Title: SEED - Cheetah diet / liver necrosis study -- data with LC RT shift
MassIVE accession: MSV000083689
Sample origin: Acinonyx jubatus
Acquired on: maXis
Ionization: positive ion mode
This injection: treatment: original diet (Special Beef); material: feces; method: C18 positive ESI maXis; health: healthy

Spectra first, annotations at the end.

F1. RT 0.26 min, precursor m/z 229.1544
'229.1546' '73' "precursor" / '170.0814' '3' / '143.0894' '6' / '142.0863' '100' "C7H12NO2+" / '124.0757' '6' "C7H10NO+" / '116.0705' '3' / '114.0913' '6' "C6H12NO+" / '114.0552' '11' "C5H8NO2+" / '110.0710' '3' / '98.0606' '3' / '96.0810' '7' "C6H10N+" / '70.0657' '21' "C4H8N+"
F2. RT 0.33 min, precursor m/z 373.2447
'373.2426' '100' "precursor" / '344.2375' '7' / '343.2352' '33' "C16H31N4O4+" / '314.1711' '10' "C14H24N3O5+" / '245.1487' '31' / '244.1646' '7' / '158.0814' '12' "C7H12NO3+" / '156.0701' '6' / '147.1139' '8' / '140.0708' '11' "C7H10NO2+" / '130.0868' '6' "C6H12NO2+" / '100.0755' '47' "C5H10NO+" / '88.0768' '7' / '84.0821' '13'
F3. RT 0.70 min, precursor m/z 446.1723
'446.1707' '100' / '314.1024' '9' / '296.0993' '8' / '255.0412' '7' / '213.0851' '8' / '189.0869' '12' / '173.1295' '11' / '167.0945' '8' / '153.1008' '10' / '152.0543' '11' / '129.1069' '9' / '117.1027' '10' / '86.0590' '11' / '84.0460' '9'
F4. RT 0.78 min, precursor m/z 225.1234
'142.0862' '100' "C7H12NO2+" / '136.0768' '5' / '124.0749' '7' "C7H10NO+" / '116.0711' '11' "C5H10NO2+" / '114.0916' '5' "C6H12NO+" / '114.0551' '10' "C5H8NO2+" / '110.0698' '6' / '98.0602' '5' "C5H8NO+" / '96.0808' '11' "C6H10N+" / '84.9596' '4' / '84.0839' '4' / '82.0659' '16' "C5H8N+" / '80.0504' '4' / '70.0655' '17' "C4H8N+"
F5. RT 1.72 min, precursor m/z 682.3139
'536.2535' '17' / '431.2134' '14' / '403.2242' '16' / '333.1774' '49' "C13H25N4O6+" / '316.1530' '12' "C16H20N4O3+•" / '311.1724' '9' "C14H23N4O4+" / '229.1329' '16' "C14H17N2O+" / '228.1344' '100' "C10H18N3O3+" / '204.0879' '41' "C9H10N5O+" / '201.1450' '12' / '200.1382' '98' / '186.0774' '13' "C9H8N5+" / '183.1120' '9' "C9H15N2O2+" / '126.0545' '46' "C6H8NO2+"
F6. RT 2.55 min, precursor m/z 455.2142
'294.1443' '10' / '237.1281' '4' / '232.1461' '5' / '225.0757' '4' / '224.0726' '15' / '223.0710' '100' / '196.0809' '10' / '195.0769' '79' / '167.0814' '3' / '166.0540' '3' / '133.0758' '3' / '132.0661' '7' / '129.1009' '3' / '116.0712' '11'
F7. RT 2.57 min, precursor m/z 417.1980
'284.1608' '12' "C13H22N3O4+" / '258.1473' '5' / '256.1660' '4' "C12H22N3O3+" / '245.1499' '7' "C11H21N2O4+" / '175.1188' '5' "C6H15N4O2+" / '173.0548' '9' "C6H9N2O4+" / '172.0800' '10' / '171.0765' '100' "C7H11N2O3+" / '145.0608' '8' "C5H9N2O3+" / '143.0816' '50' "C6H11N2O2+" / '132.0655' '54' "C5H10NO3+" / '110.0702' '5' / '86.0972' '26' "C5H12N+" / '86.0595' '11' "C4H8NO+"
F8. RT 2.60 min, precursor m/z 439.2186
'251.1017' '7' / '239.1020' '21' "C11H15N2O4+" / '224.1101' '7' / '223.1075' '53' "C11H15N2O3+" / '223.0717' '7' "C10H11N2O4+" / '222.0761' '5' "C11H12NO4+" / '201.1239' '5' "C9H17N2O3+" / '195.0773' '6' "C9H11N2O3+" / '178.0865' '4' / '173.1290' '9' "C8H17N2O2+" / '137.0785' '10' / '136.0756' '100' "C8H10NO+" / '120.0806' '13' "C8H10N+" / '86.0971' '12' "C5H12N+"

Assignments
F1 (229.1544): Ion formula C11H21N2O3+; adduct and structure open.
F2 (373.2447): Ion formula C17H33N4O5+; adduct and structure open.
F3 (446.1723): Unknown.
F4 (225.1234): Ion C11H17N2O3+, likely [M+H]+ of C11H16N2O3; structure open. (p = 0.95)
F5 (682.3139): Ion C27H48N5O15+, likely [M+H]+ of C27H47N5O15; structure open. (p = 0.91)
F6 (455.2142): Not annotated.
F7 (417.1980): Ion C17H29N4O8+, likely [M+H]+ of C17H28N4O8; structure open. (p = 0.97).
Ranked candidates for C17H28N4O8 [M+H]+: CC(C)CC(NC(=O)CNC(=O)C(N)CC(=O)O)C(=O)N1CC(O)CC1C(=O)O (in silico) (7%); CCC(C)C(NC(=O)C(CC(=O)O)NC(=O)CN)C(=O)N1CC(O)CC1C(=O)O (in silico) (4%); none of these (89%)
F8 (439.2186): Ion C20H31N4O7+, likely [M+H]+ of C20H30N4O7; structure open. Class: Polypeptides.
Ranked candidates for C20H30N4O7 [M+H]+: CC(C)CC(N)C(=O)NC(CO)C(=O)NC(Cc1ccc(O)cc1)C(=O)NCC(=O)O (in silico) (11%); CCC(C)C(N)C(=O)NC(CO)C(=O)NC(Cc1ccc(O)cc1)C(=O)NCC(=O)O (in silico) (6%); none of these (83%)
